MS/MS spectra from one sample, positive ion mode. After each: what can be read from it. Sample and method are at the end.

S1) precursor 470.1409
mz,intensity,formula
120.0445,11,C7H6NO+
176.0565,21,C7H6N5O+
295.0930,100,
296.0966,9,
313.1037,23,
341.0995,24,C15H13N6O4+
-> Ion C20H20N7O7+, likely [M+H]+ of C20H19N7O7; structure open. Class: Carboxylic acids and derivatives. Retention time: 111 s.
Possible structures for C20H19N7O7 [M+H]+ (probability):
- N=c1nc(O)c2nc(CN(C=O)c3ccc(C(=O)NC(CCC(=O)O)C(=O)O)cc3)cnc2[nH]1: 0.45
- not listed: 0.55

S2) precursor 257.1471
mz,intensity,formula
74.0966,3,
84.0809,4,C5H10N+
86.0966,3,
140.0681,100,C5H11NNaO2+
234.9517,10,
257.1477,12,C10H22N2NaO4+ (precursor)
-> Composition C10H22N2NaO4+; not identified further. Retention time: 112 s.

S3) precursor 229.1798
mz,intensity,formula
57.0704,3,
69.0702,3,
70.0655,14,
84.0809,10,
86.0965,4,
95.0491,5,C6H7O+
95.0854,18,C7H11+
99.0442,4,C5H7O2+
99.0804,100,C6H11O+
107.0498,4,
109.1011,28,C8H13+
116.0708,12,
130.0861,17,
135.1165,6,C10H15+
137.0962,11,
155.1067,19,C9H15O2+
175.1484,5,C13H19+
193.1595,9,C13H21O+
211.1693,21,C13H23O2+
-> Formula only (level 4): ion C13H25O3+; adduct uncertain. Retention time: 120 s.

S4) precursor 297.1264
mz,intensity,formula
70.0654,13,C4H8N+
72.0814,3,
84.0808,17,C5H10N+
84.9598,5,
86.0965,4,C5H12N+
114.0659,4,
120.0808,100,C8H10N+
121.0841,3,
123.0794,3,
150.0578,15,C5H12NO2S+
204.9332,4,
214.9173,4,
232.9281,34,
250.9389,10,
-> [M+H]+ of C14H20N2O3S: H-Phe-Met-OH, CSCCC(NC(=O)C(N)Cc1ccccc1)C(=O)O, or an isomer much like it. Class: Carboxylic acids and derivatives. Retention time: 129 s.
Possible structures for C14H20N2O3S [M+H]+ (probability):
- H-Phe-Met-OH, CSCCC(NC(=O)C(N)Cc1ccccc1)C(=O)O: 0.90
- not listed: 0.10

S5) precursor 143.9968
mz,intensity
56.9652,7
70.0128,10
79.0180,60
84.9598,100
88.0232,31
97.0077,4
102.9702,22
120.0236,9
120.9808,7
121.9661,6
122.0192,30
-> No confident match or formula. Retention time: 131 s.

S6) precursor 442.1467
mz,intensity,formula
70.0653,11,
84.0809,6,
86.0964,3,
116.0707,8,
120.0441,13,C7H6NO+
140.0679,7,
176.0566,14,C7H6N5O+ from *Cc1cnc2[nH]c(N)nc(=O)c2n1
295.0928,100,
296.0966,8,
313.1045,11,C14H13N6O3+
-> [M+H]+ of folic acid (C19H19N7O6); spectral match. Nc1nc(=O)c2nc(CNc3ccc(C(=O)NC(CCC(=O)O)C(=O)O)cc3)cnc2[nH]1. Compound class: Carboxylic acids and derivatives. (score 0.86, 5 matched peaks). Retention time: 131 s.

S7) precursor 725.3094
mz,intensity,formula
84.0445,12,C4H6NO+
98.0602,5,C5H8NO+
116.0703,13,C5H10NO2+
126.0549,31,C6H8NO2+
130.0499,4,C5H8NO3+
138.0549,100,C7H8NO2+
139.0580,5,
144.0654,17,C6H10NO3+
162.0761,52,C6H12NO4+
168.0654,31,C8H10NO3+
186.0760,32,C8H12NO4+
204.0867,54,C8H14NO5+
222.0970,9,C8H16NO6+
301.1393,12,C13H21N2O6+
305.1348,13,C12H21N2O7+
329.1340,15,
-> Ion C29H49N4O17+; neutral C29H48N4O17, RDBE 8; structure open. Retention time: 133 s.

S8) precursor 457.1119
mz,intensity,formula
57.0340,6,C3H5O+
69.0337,4,C4H5O+
70.0654,20,C4H8N+
71.0494,7,C4H7O+
72.0810,14,C4H10N+
73.0287,4,
81.0336,33,C5H5O+
84.0443,3,
84.0809,14,C5H10N+
86.0964,15,
98.9840,15,H4O4P+
99.0439,24,C5H7O2+
107.0491,5,
116.0705,7,C5H10NO2+
117.0546,22,C5H9O3+
216.0771,4,C11H10N3O2+
243.0872,71,
308.7817,3,
341.1269,7,C15H22N2O5P+
359.1348,54,C17H19N4O5+
360.1362,5,
377.1441,4,C17H21N4O6+
396.0956,16,C16H19N3O7P+
414.1087,8,
421.0907,8,C17H18N4O7P+
439.1015,100,C17H20N4O8P+
440.1049,5,
457.1125,21,C17H22N4O9P+ (precursor)
-> [M+H]+, C17H21N4O9P, Cc1cc2nc3c(=O)[nH]c(=O)nc-3n(CC(O)C(O)C(O)COP(=O)(O)O)c2cc1C, flavin mononucleotide [level 2]. (Nucleosides, nucleotides, and analogues / Flavin nucleotides). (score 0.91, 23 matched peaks). Retention time: 134 s.

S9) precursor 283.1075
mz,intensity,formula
70.0655,7,C4H8N+
84.0808,16,
86.0965,3,
89.0595,3,
96.0444,9,C5H6NO+
118.0654,6,C8H8N+
144.0806,9,C10H10N+
146.0599,55,C9H8NO+
188.0705,100,C11H10NO2+
189.0745,6,
283.1103,8,C16H15N2O3+ (precursor)
-> Composition C16H15N2O3+; not identified further. Retention time: 134 s.
Possible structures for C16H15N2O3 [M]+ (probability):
- O=C(O)C(Cc1c[nH]c2ccccc12)[n+]1cccc(O)c1 (in silico): 0.23
- not listed: 0.77

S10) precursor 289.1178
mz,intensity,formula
70.0654,5,C4H8N+
72.0809,3,
84.0809,14,C5H10N+
86.0965,10,C5H12N+
90.9765,4,
110.0710,5,
116.0707,4,
130.1222,19,
144.0808,10,C10H10N+
146.0604,4,
168.0802,6,C12H10N+
170.0964,59,C12H12N+
180.0811,19,C13H10N+
182.0962,5,C13H12N+
188.0707,12,C11H10NO2+
198.0913,9,C13H12NO+
210.0913,17,C14H12NO+
216.1021,100,C13H14NO2+
217.1056,10,
225.1012,4,
226.0862,9,C14H12NO2+
237.9080,9,
243.1685,3,
266.0327,11,
271.1418,3,
272.0916,53,C15H14NO4+
-> Composition C15H17N2O4+; not identified further. Class: Harmala alkaloids. Retention time: 136 s.

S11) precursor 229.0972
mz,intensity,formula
70.0654,3,C4H8N+
84.0806,7,
183.0916,82,C12H11N2+
184.0956,5,
188.0699,4,C11H10NO2+
229.0971,100,C13H13N2O2+ (precursor)
-> Ion formula probably C13H13N2O2+. Retention time: 137 s.
Possible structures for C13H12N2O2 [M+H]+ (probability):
- CC1=NC(C(=O)O)Cc2c1[nH]c1ccccc21: 0.32
- not listed: 0.68

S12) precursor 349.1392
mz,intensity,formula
59.0494,8,C3H7O+
70.0654,41,C4H8N+
84.0809,72,C5H10N+
86.0965,15,C5H12N+
93.0696,7,C7H9+
110.0713,11,
116.0707,31,C5H10NO2+
120.0808,8,C8H10N+
130.0657,7,C9H8N+
130.0859,11,C6H12NO2+
143.0691,6,
170.0594,8,C11H8NO+
180.0814,8,C13H10N+
185.0923,7,C8H13N2O3+
188.0702,10,C11H10NO2+
207.1156,9,
208.0753,31,C14H10NO+
212.1058,8,C14H14NO+
226.0872,7,C14H12NO2+
230.1169,10,C14H16NO2+
254.0810,93,C15H12NO3+
255.0848,10,
271.1078,27,C15H15N2O3+
285.1219,8,C16H17N2O3+
306.8994,8,
331.1292,100,C17H19N2O5+
332.1308,9,
349.1364,10,C17H21N2O6+ (precursor)
-> Best formula C17H20N2O6 as [M+H]+; not identified further. Retention time: 143 s.

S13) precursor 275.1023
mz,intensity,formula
70.0656,12,C4H8N+
74.0239,7,C2H4NO2+
84.0808,13,C5H10N+
118.0652,6,C8H8N+
130.0652,14,C9H8N+
156.0814,10,C11H10N+
159.0917,85,C10H11N2+
168.0812,7,C12H10N+
184.0758,43,C12H10NO+
188.0699,6,C11H10NO2+
202.0861,100,C12H12NO2+
203.0895,7,
210.9499,5,
229.0989,5,
229.1337,3,
240.0649,8,C14H10NO3+
258.0757,8,C14H12NO4+
275.1033,9,C14H15N2O4+ (precursor)
-> Ion C14H15N2O4+; neutral C14H14N2O4, RDBE 9; structure open. Retention time: 144 s.

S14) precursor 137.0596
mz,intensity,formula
55.9349,7,
81.0700,3,C6H9+
88.9683,2,
91.0542,71,C7H7+ benzyl/tropylium
92.0575,3,
109.0649,4,C7H9O+
114.9709,6,
119.0491,47,C8H7O+
128.9507,11,
137.0597,100,C8H9O2+ (precursor)
-> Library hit: Phenylacetic acid; C8H8O2; [M+H]+; O=C(O)Cc1ccccc1. Class: Benzene and substituted derivatives. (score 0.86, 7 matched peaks). Retention time: 150 s.

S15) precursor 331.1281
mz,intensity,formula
70.0655,13,C4H8N+
72.0810,100,C4H10N+
73.0844,9,
84.0810,20,C5H10N+
86.0963,19,C5H12N+
110.0714,5,
114.0664,4,
116.0706,8,C5H10NO2+
126.0554,4,
149.0600,10,C9H9O2+
171.1492,55,
172.1523,9,
173.1290,4,
182.0927,9,
199.1436,22,
200.1477,4,
221.1077,3,
231.1700,5,
249.1038,3,
277.0963,4,
285.1233,8,C16H17N2O3+
295.1070,17,C17H15N2O3+
313.1173,29,C17H17N2O4+
331.1283,29,C17H19N2O5+ (precursor)
-> Formula only (level 4): C17H18N2O5, [M+H]+. Retention time: 151 s.

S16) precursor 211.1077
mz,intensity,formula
70.0655,7,C4H8N+
84.0808,7,C5H10N+
122.0964,100,C8H12N+
124.0758,11,C7H10NO+
165.1209,9,
168.1019,92,C9H14NO2+
188.1238,3,
211.1080,28,C10H15N2O3+ (precursor)
-> Composition C10H15N2O3+; not identified further. Retention time: 153 s.

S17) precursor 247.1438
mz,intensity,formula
55.9609,1,
56.0497,2,C3H6N+
70.0654,7,C4H8N+
71.0493,2,C4H7O+
72.0810,7,C4H10N+
84.0808,16,C5H10N+
86.0966,4,C5H12N+
91.0544,3,C7H7+
97.0647,2,C6H9O+
109.1008,2,C8H13+
110.0839,8,
124.0870,15,
129.0552,2,
132.0806,11,C9H10N+
133.1010,4,C10H13+
147.1167,2,C11H15+
157.8900,2,
169.1228,2,C10H17O2+
175.1121,3,C12H15O+
193.1229,7,C12H17O2+
201.1385,20,C13H17N2+
202.0861,11,C12H12NO2+
211.1322,3,
224.9269,3,
229.1444,2,
247.1441,100,C14H19N2O2+ (precursor)
-> Composition C14H19N2O2+; not identified further. Retention time: 153 s.

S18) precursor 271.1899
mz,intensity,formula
69.0702,11,C5H9+
81.0700,32,C6H9+
83.0857,11,C6H11+
93.0699,16,C7H9+
95.0855,60,C7H11+
105.0698,13,C8H9+
107.0855,43,C8H11+
109.1012,26,C8H13+
119.0855,29,C9H11+
121.1012,17,C9H13+
123.1167,19,C9H15+
133.1013,19,C10H13+
135.1167,20,C10H15+
163.1483,14,C12H19+
173.1324,21,C13H17+
175.1116,11,C12H15O+
175.1481,26,C13H19+
189.1630,11,C14H21+
191.1428,14,C13H19O+
198.0911,31,
199.1481,12,C15H19+
205.1586,11,C14H21O+
217.1592,22,C15H21O+
223.1694,88,C14H23O2+
226.0858,15,
235.1692,100,C15H23O2+
244.0964,33,
253.1797,15,C15H25O3+
-> Ion C15H27O4+, likely [M+H]+ of C15H26O4; structure open. Retention time: 156 s.
Possible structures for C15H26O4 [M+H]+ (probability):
- CC1CCC2C(C)(C)CC(C)(CO)C2(O)C1C(=O)O: 0.05
- CC1(CO)C(O)CCC2(C)C1CCCC21OCCO1: 0.05
- not listed: 0.90

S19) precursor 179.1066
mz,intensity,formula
91.0542,19,C7H7+
105.0699,4,C8H9+
117.0699,5,C9H9+
119.0855,100,C9H11+
120.0888,7,
133.1012,28,C10H13+
137.0961,12,C9H13O+
161.0961,12,C11H13O+
179.1067,17,C11H15O2+ (precursor)
-> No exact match. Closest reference: 3-hydroxy-4,6-nonadienoic acid, CCC=CC=CC(O)CC(=O)O ([M+H-H2O]+ 153.0910), shifted by +26.0157 (+C2H2). That gives C11H15O2+. Suggests C2H2 more (two carbons and a double bond). The formula is firmer than the structure. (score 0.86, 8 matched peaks). Retention time: 163 s.

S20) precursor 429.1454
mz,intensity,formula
70.0655,4,
71.0493,6,C4H7O+
72.0811,4,C4H10N+
84.0808,5,C5H10N+
86.0965,7,C5H12N+
88.0218,6,C3H6NS+
99.0554,9,C4H7N2O+
110.0710,3,
114.0372,4,C5H8NS+
114.0665,5,
116.0706,4,
132.0476,5,C5H10NOS+
140.0685,4,
142.0865,13,C7H12NO2+
159.0587,23,C6H11N2OS+
175.0536,5,
183.0418,4,
184.0969,13,C9H14NO3+
229.1001,5,C10H17N2O2S+
243.1158,6,C11H19N2O2S+
261.1266,31,C11H21N2O3S+
283.0599,4,
331.1683,100,C15H27N2O4S+
332.1714,10,
359.1047,6,C11H24N2O7PS+
429.1474,3,C15H30N2O8PS+ (precursor)
-> Ion C15H30N2O8PS+, likely [M+H]+ of C15H29N2O8PS; structure open. Class: Carboxylic acids and derivatives. Retention time: 172 s.
Possible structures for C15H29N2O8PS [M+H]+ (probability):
- butanoyl-4'-phosphopantetheine, CCCC(=O)SCCNC(=O)CCNC(=O)C(O)C(C)(C)COP(=O)(O)O: 0.48
- not listed: 0.52

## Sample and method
Sample origin: Mus musculus
Instrument: Q Exactive
Preparation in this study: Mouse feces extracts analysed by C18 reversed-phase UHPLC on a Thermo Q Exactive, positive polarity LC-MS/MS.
Material: feces
Genotype: wild type
Medium: normal chow diet
Title: SEED - Fpr1
Repository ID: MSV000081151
